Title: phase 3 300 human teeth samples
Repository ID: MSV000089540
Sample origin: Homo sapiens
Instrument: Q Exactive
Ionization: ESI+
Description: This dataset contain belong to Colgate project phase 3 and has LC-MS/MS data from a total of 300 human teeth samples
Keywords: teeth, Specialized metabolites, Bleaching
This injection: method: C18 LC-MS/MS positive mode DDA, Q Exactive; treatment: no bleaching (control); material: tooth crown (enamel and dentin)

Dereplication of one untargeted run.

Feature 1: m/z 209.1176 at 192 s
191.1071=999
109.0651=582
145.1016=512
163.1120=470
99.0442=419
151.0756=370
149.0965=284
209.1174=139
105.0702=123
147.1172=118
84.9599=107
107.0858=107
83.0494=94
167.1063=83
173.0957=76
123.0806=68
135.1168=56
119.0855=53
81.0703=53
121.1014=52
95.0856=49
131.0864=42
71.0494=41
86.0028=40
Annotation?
The ion is C12H17O3+.

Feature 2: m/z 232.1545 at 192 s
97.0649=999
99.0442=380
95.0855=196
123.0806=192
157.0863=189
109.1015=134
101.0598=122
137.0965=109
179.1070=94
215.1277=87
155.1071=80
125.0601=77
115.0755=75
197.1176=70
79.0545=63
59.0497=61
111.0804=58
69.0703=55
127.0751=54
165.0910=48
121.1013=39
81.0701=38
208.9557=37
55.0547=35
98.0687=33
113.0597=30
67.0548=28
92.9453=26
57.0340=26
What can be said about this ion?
The ion is C11H22NO4+.

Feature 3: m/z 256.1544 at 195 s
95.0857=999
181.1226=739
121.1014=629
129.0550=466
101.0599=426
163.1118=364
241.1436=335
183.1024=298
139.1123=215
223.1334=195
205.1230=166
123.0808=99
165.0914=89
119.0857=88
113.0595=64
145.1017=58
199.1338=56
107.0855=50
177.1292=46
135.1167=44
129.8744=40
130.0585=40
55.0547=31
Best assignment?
The ion is C13H22NO4+.
